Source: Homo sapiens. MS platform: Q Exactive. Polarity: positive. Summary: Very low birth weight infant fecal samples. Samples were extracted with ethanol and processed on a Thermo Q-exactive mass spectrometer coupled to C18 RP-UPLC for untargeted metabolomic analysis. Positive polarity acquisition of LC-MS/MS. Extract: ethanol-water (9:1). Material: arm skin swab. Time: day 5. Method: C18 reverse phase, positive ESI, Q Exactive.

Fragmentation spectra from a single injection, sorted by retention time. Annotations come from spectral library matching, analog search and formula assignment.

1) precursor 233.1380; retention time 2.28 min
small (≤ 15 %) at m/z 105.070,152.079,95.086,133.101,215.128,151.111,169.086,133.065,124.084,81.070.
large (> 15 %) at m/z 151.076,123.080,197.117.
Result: Likely formula C11H20O5 ([M+H]+, ion C11H21O5+).

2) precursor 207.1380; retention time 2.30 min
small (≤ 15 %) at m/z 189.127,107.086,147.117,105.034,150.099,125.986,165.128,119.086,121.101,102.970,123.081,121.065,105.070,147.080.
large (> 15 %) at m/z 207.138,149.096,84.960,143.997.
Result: Composition C13H19O2+; not identified further.

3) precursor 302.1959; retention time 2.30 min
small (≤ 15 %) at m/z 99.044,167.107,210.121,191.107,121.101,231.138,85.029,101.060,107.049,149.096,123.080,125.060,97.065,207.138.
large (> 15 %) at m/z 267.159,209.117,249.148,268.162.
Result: Likely formula C15H24O5 ([M+NH4]+, ion C15H28NO5+).

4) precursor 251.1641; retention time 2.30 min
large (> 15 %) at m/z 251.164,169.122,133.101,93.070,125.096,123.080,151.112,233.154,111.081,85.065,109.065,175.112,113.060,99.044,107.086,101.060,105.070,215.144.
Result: Composition C15H23O3+; not identified further.

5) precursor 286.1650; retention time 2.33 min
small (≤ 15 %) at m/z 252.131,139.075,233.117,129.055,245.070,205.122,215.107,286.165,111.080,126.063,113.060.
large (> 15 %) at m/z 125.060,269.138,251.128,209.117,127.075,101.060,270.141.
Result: Likely formula C14H20O5 ([M+NH4]+, ion C14H24NO5+).
Chance of each structure for C14H20O5 [M+NH4]+: CC1(C2CCC(C3(C)CCC(=O)O3)O2)CCC(=O)O1 47% | other 53%

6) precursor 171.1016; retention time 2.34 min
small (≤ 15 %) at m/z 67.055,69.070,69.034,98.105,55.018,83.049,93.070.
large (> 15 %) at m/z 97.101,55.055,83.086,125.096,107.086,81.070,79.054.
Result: Composition C9H15O3+; not identified further.

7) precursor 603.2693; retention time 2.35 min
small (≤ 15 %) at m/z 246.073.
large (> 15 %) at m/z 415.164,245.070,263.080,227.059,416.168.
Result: No annotation.

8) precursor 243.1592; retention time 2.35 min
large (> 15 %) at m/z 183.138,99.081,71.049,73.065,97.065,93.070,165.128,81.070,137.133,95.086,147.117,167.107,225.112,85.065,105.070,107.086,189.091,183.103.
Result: Likely formula C13H22O4 ([M+H]+, ion C13H23O4+).

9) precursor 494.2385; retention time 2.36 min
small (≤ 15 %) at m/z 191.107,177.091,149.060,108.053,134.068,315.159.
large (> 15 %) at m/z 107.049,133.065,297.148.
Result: Putatively 1,7-bis(4-hydroxyphenyl)-5-[(2R,3R,4S,5S,6R)-3,4,5-trihydroxy-6-(hydroxymethyl)oxan-2-yl]oxyheptan-3-one (C25H32O9, [M+NH4]+): C(CCc1ccc(O)cc1)(CC(=O)CCc1ccc(O)cc1)OC1OC(CO)C(O)C(O)C1O Regioisomers cannot be ruled out by MS2.

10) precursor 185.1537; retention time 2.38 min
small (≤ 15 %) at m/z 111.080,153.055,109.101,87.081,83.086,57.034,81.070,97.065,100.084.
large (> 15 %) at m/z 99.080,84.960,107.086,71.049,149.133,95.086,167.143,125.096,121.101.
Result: Likely formula C11H20O2 ([M+H]+, ion C11H21O2+).

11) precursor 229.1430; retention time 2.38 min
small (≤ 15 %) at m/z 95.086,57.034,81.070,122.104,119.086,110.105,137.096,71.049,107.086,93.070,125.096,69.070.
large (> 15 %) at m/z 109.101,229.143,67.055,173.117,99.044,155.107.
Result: Likely formula C12H20O4 ([M+H]+, ion C12H21O4+).

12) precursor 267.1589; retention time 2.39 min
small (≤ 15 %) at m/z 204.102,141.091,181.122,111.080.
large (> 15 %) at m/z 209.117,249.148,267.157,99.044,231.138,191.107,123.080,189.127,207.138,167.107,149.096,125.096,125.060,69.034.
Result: No confident match or formula.

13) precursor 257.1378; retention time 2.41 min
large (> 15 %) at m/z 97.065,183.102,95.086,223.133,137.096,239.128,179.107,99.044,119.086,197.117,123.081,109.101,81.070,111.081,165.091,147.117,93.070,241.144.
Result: Ion formula probably C13H21O5+.

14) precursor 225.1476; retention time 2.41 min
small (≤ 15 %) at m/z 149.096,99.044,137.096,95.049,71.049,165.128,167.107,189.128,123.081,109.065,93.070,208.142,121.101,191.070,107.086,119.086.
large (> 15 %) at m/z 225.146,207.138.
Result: Not annotated.

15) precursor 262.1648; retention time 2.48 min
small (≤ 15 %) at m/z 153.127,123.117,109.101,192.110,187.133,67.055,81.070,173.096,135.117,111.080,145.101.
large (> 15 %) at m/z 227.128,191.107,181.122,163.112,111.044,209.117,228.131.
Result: Likely formula C12H20O5 ([M+NH4]+, ion C12H24NO5+).
Chance of each structure for C12H20O5 [M+NH4]+: 4-Oxododecanedioic acid, O=C(O)CCCCCCCC(=O)CCC(=O)O 30% | 6-Oxododecanedioic acid, O=C(O)CCCCCC(=O)CCCCC(=O)O 4% | other 66%

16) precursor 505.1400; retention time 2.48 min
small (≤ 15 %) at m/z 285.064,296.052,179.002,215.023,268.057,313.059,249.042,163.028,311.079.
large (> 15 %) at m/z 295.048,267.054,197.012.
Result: Unassigned.

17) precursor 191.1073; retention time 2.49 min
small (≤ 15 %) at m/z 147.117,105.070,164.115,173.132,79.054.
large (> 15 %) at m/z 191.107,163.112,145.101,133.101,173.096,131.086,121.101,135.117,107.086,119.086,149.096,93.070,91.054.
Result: Composition C12H15O2+; not identified further. May be an in-source fragment. May be an in-source fragment of 15.

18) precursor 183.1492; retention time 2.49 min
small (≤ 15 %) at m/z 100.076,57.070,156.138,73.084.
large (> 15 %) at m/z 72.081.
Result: Composition C10H19N2O+; not identified further.

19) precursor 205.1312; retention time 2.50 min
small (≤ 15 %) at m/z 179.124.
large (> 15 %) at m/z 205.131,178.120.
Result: Composition C10H18N2NaO+; not identified further.

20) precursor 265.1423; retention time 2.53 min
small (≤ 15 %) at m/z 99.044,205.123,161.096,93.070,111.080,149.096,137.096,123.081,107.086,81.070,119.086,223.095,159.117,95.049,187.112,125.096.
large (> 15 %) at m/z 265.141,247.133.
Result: Unassigned.

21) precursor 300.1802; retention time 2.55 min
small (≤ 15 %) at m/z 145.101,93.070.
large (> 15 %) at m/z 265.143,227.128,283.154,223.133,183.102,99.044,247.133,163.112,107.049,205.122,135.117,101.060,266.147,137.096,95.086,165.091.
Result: Likely formula C15H22O5 ([M+NH4]+, ion C15H26NO5+).
Chance of each structure for C15H22O5 [M+NH4]+: artemisinin, CC1CCC2C(C)C(=O)OC3OC4(C)CCC1C32OO4 8% | Pleurospiroketal A, C=C1C2CCC(C)(O)C(O)C2OC12OC(C)(C)CC2=O 4% | 4,4-bis(2-oxopropyl)nonane-2,5,8-trione, CC(=O)CCC(=O)C(CC(C)=O)(CC(C)=O)CC(C)=O 4% | C=C1C(=O)OC(CC(C)=O)C1CC(=O)C(C)CCCO 3% | other 81%

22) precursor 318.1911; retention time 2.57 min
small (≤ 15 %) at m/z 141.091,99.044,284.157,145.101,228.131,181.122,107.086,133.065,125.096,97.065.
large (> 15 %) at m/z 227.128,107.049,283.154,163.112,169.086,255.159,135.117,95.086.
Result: Likely formula C15H24O6 ([M+NH4]+, ion C15H28NO6+).

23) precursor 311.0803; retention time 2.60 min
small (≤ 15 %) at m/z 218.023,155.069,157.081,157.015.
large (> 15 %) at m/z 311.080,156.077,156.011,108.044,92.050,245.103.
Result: Putatively Sulfadimethoxine (C12H14N4O4S, [M+H]+): COc1cc(NS(=O)(=O)c2ccc(N)cc2)nc(OC)n1 Ambiguous: Sulfadoxine (COc1ncnc(NS(=O)(=O)c2ccc(N)cc2)c1OC) fits too.

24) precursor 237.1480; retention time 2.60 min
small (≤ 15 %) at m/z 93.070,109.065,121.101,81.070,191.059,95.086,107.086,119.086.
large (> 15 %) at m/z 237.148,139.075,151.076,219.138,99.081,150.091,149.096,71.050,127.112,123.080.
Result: Composition C14H21O3+; not identified further.

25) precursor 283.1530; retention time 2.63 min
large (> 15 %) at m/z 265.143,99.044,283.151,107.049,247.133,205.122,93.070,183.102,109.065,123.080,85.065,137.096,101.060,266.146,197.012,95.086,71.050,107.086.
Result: Unknown.

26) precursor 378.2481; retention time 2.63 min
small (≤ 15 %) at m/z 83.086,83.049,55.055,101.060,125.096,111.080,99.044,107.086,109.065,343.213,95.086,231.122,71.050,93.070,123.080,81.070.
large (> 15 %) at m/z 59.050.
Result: Likely formula C18H32O7 ([M+NH4]+, ion C18H36NO7+).

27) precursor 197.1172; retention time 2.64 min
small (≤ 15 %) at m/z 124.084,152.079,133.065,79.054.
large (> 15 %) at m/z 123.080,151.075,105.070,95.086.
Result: Composition C11H17O3+; not identified further.

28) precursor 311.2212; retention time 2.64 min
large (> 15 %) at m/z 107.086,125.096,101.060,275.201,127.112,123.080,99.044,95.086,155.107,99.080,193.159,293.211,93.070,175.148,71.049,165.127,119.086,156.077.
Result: Composition C18H31O4+; not identified further.

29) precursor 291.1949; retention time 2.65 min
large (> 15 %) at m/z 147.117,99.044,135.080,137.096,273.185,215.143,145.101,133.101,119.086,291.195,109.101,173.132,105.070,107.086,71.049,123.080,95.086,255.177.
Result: Composition C18H27O3+; not identified further.
